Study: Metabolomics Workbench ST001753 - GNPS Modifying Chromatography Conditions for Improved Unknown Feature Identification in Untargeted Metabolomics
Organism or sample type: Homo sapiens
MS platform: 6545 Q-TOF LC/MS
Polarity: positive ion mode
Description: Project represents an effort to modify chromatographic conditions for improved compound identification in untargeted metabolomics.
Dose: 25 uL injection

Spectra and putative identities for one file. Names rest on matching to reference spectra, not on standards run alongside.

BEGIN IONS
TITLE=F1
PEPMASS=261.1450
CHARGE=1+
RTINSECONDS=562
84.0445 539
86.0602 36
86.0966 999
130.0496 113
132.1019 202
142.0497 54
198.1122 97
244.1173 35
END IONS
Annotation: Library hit: gamma-Glutamylleucine; C11H20N2O5; [M+H]+; CC(C)CC(NC(=O)CCC(N)C(=O)O)C(=O)O. Stereochemistry is not determined.
Peaks:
84.0445 = C4H6NO+ (loss of C7H15NO4)
86.0602 = C4H8NO+ (loss of C7H13NO4)
86.0966 = C5H12N+ (loss of C6H9NO5)
130.0496 = C5H8NO3+ (loss of C6H13NO2)
132.1019 = C6H14NO2+ (loss of C5H7NO3)
142.0497 = C6H8NO3+ (loss of C5H13NO2)
198.1122 = C10H16NO3+ (loss of CH5NO2)
244.1173 = C11H18NO5+ (loss of NH3)

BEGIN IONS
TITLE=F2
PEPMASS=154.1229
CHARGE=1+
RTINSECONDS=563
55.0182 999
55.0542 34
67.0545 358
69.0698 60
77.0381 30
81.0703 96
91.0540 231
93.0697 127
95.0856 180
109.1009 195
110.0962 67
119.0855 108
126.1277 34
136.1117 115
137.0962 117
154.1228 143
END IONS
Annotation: Ion formula C9H16NO+; adduct and structure open. (p = 1.00).
Peaks:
55.0182 = C3H3O+ (loss of C6H13N)
67.0545 = C5H7+ (loss of C4H9NO)
69.0698 = C5H9+ (loss of C4H7NO)
81.0703 = C6H9+ (loss of C3H7NO)
91.0540 = C7H7+ (loss of C2H9NO)
93.0697 = C7H9+ (loss of C2H7NO)
95.0856 = C7H11+ (loss of C2H5NO)
109.1009 = C8H13+ (loss of CH3NO)
110.0962 = C7H12N+ (loss of C2H4O)
119.0855 = C9H11+ (loss of H2O + NH3)
136.1117 = C9H14N+ (loss of H2O)
137.0962 = C9H13O+ (loss of NH3)
154.1228 = C9H16NO+ (precursor)

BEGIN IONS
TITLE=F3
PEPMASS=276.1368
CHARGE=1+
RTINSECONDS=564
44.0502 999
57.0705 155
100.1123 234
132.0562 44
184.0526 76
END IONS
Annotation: Not annotated.

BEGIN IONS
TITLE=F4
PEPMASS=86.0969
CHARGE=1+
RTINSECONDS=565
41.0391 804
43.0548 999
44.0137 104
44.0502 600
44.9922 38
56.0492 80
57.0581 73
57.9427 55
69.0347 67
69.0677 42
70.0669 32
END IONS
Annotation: Ion formula C5H12N+; adduct and structure open. May be an in-source fragment. (p = 0.95).
Peaks:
41.0391 = C3H5+ (loss of C2H7N)
43.0548 = C3H7+ (loss of C2H5N)
44.0502 = C2H6N+ (loss of C3H6)
56.0492 = C3H6N+ (loss of C2H6)

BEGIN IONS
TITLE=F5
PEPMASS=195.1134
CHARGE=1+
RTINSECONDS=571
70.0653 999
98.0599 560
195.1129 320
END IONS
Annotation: Ion formula C10H15N2O2+; adduct and structure open. (p = 1.00).
Peaks:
70.0653 = C4H8N+ (loss of C6H7NO2)
98.0599 = C5H8NO+ (loss of C5H7NO)
195.1129 = C10H15N2O2+ (precursor)

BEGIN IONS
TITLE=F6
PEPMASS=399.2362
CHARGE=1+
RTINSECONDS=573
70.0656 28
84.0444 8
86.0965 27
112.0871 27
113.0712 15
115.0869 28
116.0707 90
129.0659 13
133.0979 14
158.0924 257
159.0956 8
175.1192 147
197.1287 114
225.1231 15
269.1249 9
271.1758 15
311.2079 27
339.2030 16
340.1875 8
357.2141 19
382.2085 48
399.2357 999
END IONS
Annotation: C17H31N6O5+; most likely C17H30N6O5 as [M+H]+. No structure assigned. Class: Polypeptides. (p = 0.99).
Peaks:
70.0656 = C4H8N+
86.0965 = C5H12N+
112.0871 = C5H10N3+
113.0712 = C5H9N2O+
115.0869 = C5H11N2O+
116.0707 = C5H10NO2+
129.0659 = C5H9N2O2+
133.0979 = C5H13N2O2+
158.0924 = C6H12N3O2+
175.1192 = C6H15N4O2+
197.1287 = C10H17N2O2+
225.1231 = C11H17N2O3+ (loss of C6H14N4O2)
271.1758 = C12H23N4O3+ (loss of C5H8N2O2)
311.2079 = C15H27N4O3+ (loss of C2H4N2O2)
339.2030 = C16H27N4O4+ (loss of CH4N2O)
382.2085 = C17H28N5O5+ (loss of NH3)
399.2357 = C17H31N6O5+ (precursor)
Structure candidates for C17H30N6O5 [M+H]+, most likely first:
CC(C)CC(NC(=O)C1CCC(=O)N1)C(=O)NC(CCCN=C(N)N)C(=O)O (0.45)
Pyroglutamylisoleucylarginine, CCC(C)C(NC(=O)C1CCC(=O)N1)C(=O)NC(CCCN=C(N)N)C(=O)O (0.12)
none of these (0.43)

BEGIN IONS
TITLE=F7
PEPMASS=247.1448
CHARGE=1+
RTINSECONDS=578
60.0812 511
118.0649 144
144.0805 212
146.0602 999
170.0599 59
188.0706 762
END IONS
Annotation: [M+H]+ of Hypaphorine (C14H18N2O2); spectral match. C[N+](C)(C)C(Cc1c[nH]c2ccccc12)C(=O)[O-].
Peaks:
60.0812 = C3H10N+ protonated trimethylamine
118.0649 = C8H8N+ (*c1c[nH]c2ccccc12)
144.0805 = C10H10N+ (loss of C4H9NO2)
146.0602 = C9H8NO+ (loss of C5H11NO)
170.0599 = C11H8NO+ (loss of C3H11NO)
188.0706 = C11H10NO2+ (loss of C3H9N)

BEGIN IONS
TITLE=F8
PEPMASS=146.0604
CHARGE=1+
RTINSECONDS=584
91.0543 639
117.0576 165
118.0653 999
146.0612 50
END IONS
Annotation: Ion formula C9H8NO+; adduct and structure open. (p = 1.00).
Peaks:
91.0543 = C7H7+ (loss of C2HNO)
117.0576 = C8H7N+•
118.0653 = C8H8N+ (loss of CO)
146.0612 = C9H8NO+ (precursor)

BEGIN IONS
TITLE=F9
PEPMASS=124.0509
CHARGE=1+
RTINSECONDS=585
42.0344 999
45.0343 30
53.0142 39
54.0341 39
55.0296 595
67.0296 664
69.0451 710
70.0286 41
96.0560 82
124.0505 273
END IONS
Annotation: C5H6N3O+; most likely C5H5N3O as [M+H]+. No structure assigned. (p = 0.99).
Peaks:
42.0344 = C2H4N+ (loss of C3H2N2O)
55.0296 = C2H3N2+ (loss of C3H3NO)
67.0296 = C3H3N2+ (loss of C2H3NO)
69.0451 = C3H5N2+ (loss of C2HNO)
70.0286 = C3H4NO+ (loss of C2H2N2)
96.0560 = C4H6N3+ (loss of CO)
124.0505 = C5H6N3O+ (precursor)

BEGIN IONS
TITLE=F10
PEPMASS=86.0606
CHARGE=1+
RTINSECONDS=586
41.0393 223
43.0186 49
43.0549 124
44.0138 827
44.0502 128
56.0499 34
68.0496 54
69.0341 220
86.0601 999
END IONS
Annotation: C4H8NO+; most likely C4H7NO as [M+H]+. No structure assigned. (p = 1.00).
Peaks:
41.0393 = C3H5+ (loss of CH3NO)
43.0186 = C2H3O+ (loss of C2H5N)
43.0549 = C3H7+ (loss of HNCO)
44.0138 = CH2NO+ (loss of C3H6)
44.0502 = C2H6N+ (loss of C2H2O)
56.0499 = C3H6N+ (loss of CH2O)
68.0496 = C4H6N+ (loss of H2O)
69.0341 = C4H5O+ (loss of NH3)
86.0601 = C4H8NO+ (precursor)

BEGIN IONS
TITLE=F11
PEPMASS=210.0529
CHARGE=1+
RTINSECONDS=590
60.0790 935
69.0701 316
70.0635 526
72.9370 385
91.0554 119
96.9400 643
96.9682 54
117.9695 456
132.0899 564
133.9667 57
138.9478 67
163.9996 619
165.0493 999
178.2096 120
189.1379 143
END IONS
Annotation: Unknown.

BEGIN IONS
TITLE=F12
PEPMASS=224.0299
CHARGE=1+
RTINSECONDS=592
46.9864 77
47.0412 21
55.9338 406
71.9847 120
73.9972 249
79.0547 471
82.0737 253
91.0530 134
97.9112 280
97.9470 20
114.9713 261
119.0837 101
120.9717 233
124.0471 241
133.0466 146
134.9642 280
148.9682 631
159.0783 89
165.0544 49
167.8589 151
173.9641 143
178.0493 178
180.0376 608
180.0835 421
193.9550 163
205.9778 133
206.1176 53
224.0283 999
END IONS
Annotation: No annotation.

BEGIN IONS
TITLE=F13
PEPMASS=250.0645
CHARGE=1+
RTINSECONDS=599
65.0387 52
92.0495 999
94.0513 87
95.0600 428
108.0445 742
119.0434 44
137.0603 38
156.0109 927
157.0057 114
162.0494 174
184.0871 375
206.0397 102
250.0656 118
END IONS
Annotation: [M+H]+ of Sulfapyridine (C11H11N3O2S); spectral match. Nc1ccc(S(=O)(=O)Nc2ccccn2)cc1.
Peaks:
65.0387 = C5H5+ (loss of C6H7N3O2S)
92.0495 = C6H6N+ (*c1ccc(N)cc1)
95.0600 = C5H7N2+ (*Nc1ccccn1)
108.0445 = C6H6NO+ (loss of C5H6N2OS)
156.0109 = C6H6NO2S+ (*S(=O)(=O)c1ccc(N)cc1)
157.0057 = C5H5N2O2S+ (*S(=O)(=O)Nc1ccccn1)
184.0871 = C11H10N3+ (loss of H2O2S)
250.0656 = C11H12N3O2S+ (precursor)

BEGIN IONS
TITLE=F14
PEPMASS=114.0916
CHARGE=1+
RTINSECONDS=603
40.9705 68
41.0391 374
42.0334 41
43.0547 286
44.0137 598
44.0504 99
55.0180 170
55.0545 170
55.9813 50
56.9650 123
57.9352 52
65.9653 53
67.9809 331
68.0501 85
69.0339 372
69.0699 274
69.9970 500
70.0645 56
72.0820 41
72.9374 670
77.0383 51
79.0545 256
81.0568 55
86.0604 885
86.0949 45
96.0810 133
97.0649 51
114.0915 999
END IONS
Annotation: Caprolactam, OC1=NCCCCC1; C6H11NO, [M+H]+. No standard was run. Class: Lactams. (p = 0.91).
Peaks:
41.0391 = C3H5+ (loss of C3H7NO)
42.0334 = C2H4N+ (loss of C4H8O)
43.0547 = C3H7+ (loss of C3H5NO)
44.0137 = CH2NO+ (loss of C5H10)
55.0180 = C3H3O+ (loss of C3H9N)
55.0545 = C4H7+ (loss of C2H5NO)
68.0501 = C4H6N+ (loss of C2H6O)
69.0339 = C4H5O+ (loss of C2H7N)
69.0699 = C5H9+ (loss of CH3NO)
70.0645 = C4H8N+ (loss of C2H4O)
79.0545 = C6H7+ (loss of H2O + NH3)
86.0604 = C4H8NO+ (loss of C2H4)
96.0810 = C6H10N+ (loss of H2O)
97.0649 = C6H9O+ (loss of NH3)
114.0915 = C6H12NO+ (precursor)
Structure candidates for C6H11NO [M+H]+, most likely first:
Caprolactam, OC1=NCCCCC1 (0.91)
none of these (0.09)

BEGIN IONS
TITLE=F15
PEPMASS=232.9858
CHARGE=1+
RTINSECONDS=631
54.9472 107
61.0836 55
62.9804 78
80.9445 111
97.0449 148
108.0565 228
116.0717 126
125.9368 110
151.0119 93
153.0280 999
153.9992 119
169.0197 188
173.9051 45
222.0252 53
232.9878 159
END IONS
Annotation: No confident match or formula.

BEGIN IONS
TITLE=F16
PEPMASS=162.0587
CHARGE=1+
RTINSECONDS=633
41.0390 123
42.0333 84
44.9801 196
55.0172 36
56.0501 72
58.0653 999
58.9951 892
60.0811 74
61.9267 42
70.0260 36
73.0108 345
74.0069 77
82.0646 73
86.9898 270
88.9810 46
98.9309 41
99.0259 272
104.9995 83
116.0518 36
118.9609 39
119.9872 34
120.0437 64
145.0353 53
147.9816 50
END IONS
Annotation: C6H12NO2S+; most likely C6H11NO2S as [M+H]+. No structure assigned. Class: Carboxylic acids and derivatives. (p = 0.96).
Peaks:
41.0390 = C3H5+ (loss of C3H7NO2S)
42.0333 = C2H4N+ (loss of C4H8O2S)
44.9801 = CHS+ (loss of C5H11NO2)
56.0501 = C3H6N+ (loss of C3H6O2S)
58.0653 = C3H8N+ (loss of C3H4O2S)
58.9951 = C2H3S+ (loss of C4H9NO2)
60.0811 = C3H10N+ (loss of C3H2O2S)
73.0108 = C3H5S+ (loss of C3H7NO2)
82.0646 = C5H8N+ (loss of CH4O2S)
86.9898 = C3H3OS+ (loss of C3H9NO)
99.0259 = C5H7S+ (loss of CH5NO2)
104.9995 = C3H5O2S+ (loss of C3H7N)
Structure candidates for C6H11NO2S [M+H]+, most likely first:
CC1(C)NC(C(=O)O)CS1 (0.29)
2-ethyl-1,3-thiazolidine-4-carboxylic acid, CCC1NC(C(=O)O)CS1 (0.24)
6-methylthiomorpholine-3-carboxylic acid, CC1CNC(C(=O)O)CS1 (0.04)
none of these (0.43)

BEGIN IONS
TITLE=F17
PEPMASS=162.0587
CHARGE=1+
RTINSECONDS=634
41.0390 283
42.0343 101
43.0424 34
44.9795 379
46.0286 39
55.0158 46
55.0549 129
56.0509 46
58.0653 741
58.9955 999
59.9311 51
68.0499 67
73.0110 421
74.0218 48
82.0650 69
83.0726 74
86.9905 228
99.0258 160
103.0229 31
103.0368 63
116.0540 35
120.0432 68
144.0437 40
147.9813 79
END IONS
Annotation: C6H12NO2S+; most likely C6H11NO2S as [M+H]+. No structure assigned. Class: Carboxylic acids and derivatives. (p = 0.98).
Peaks:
41.0390 = C3H5+ (loss of C3H7NO2S)
42.0343 = C2H4N+ (loss of C4H8O2S)
44.9795 = CHS+ (loss of C5H11NO2)
55.0549 = C4H7+ (loss of C2H5NO2S)
58.0653 = C3H8N+ (loss of C3H4O2S)
58.9955 = C2H3S+ (loss of C4H9NO2)
68.0499 = C4H6N+ (loss of C2H6O2S)
73.0110 = C3H5S+ (loss of C3H7NO2)
82.0650 = C5H8N+ (loss of CH4O2S)
86.9905 = C3H3OS+ (loss of C3H9NO)
99.0258 = C5H7S+ (loss of CH5NO2)
Structure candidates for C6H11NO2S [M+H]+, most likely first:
2-ethyl-1,3-thiazolidine-4-carboxylic acid, CCC1NC(C(=O)O)CS1 (0.30)
CC1(C)NC(C(=O)O)CS1 (0.12)
6-methylthiomorpholine-3-carboxylic acid, CC1CNC(C(=O)O)CS1 (0.11)
none of these (0.47)

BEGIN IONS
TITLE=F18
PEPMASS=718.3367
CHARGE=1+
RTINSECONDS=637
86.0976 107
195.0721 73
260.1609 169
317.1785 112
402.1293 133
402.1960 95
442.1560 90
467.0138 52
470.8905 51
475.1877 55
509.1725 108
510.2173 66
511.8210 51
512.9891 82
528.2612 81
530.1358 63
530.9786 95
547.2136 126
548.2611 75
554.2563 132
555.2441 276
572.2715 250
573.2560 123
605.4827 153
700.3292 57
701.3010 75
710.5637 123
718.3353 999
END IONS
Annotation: Level 4: C37H44FN7O7 | [M+H]+.
Peaks:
195.0721 = C4H11N4O5+
442.1560 = C26H21FN3O3+
509.1725 = C27H26FN2O7+
530.1358 = C28H21FN3O7+ (loss of C9H24N4)
547.2136 = C32H32FO7+ (loss of C5H13N7)
572.2715 = C31H36N6O5+•
573.2560 = C31H35N5O6+•
718.3353 = C37H45FN7O7+ (precursor)

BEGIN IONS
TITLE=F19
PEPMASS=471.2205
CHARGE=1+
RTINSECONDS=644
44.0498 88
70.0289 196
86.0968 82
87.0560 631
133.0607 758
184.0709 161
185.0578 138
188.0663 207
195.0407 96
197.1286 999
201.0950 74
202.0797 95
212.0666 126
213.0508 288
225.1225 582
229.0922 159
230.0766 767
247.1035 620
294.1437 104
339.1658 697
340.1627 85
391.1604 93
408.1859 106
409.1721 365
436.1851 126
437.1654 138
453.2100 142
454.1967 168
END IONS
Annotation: Ion formula C19H31N6O8+; adduct and structure open. Class: Polypeptides. (p = 0.99).
Peaks:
44.0498 = C2H6N+
70.0289 = C3H4NO+
86.0968 = C5H12N+
87.0560 = C3H7N2O+
133.0607 = C4H9N2O3+
184.0709 = C7H10N3O3+
185.0578 = C10H7N3O+•
188.0663 = C6H10N3O4+
197.1286 = C10H17N2O2+
212.0666 = C8H10N3O4+
225.1225 = C11H17N2O3+
230.0766 = C8H12N3O5+
247.1035 = C8H15N4O5+
294.1437 = C14H20N3O4+ (loss of C5H11N3O4)
339.1658 = C15H23N4O5+ (loss of C4H8N2O3)
391.1604 = C18H23N4O6+ (loss of CH8N2O2)
408.1859 = C18H26N5O6+ (loss of CH5NO2)
409.1721 = C18H25N4O7+ (loss of CH6N2O)
453.2100 = C19H29N6O7+ (loss of H2O)

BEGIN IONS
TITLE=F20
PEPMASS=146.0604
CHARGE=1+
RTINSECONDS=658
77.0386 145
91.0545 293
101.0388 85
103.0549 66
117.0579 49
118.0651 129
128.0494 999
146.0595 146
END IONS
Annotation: Ion formula C9H8NO+; adduct and structure open. Class: Isoquinolines and derivatives. (p = 1.00).
Peaks:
77.0386 = C6H5+ (loss of C3H3NO)
91.0545 = C7H7+ (loss of C2HNO)
101.0388 = C8H5+ (loss of CH3NO)
103.0549 = C8H7+ (loss of HNCO)
118.0651 = C8H8N+ (loss of CO)
128.0494 = C9H6N+ (loss of H2O)
146.0595 = C9H8NO+ (precursor)
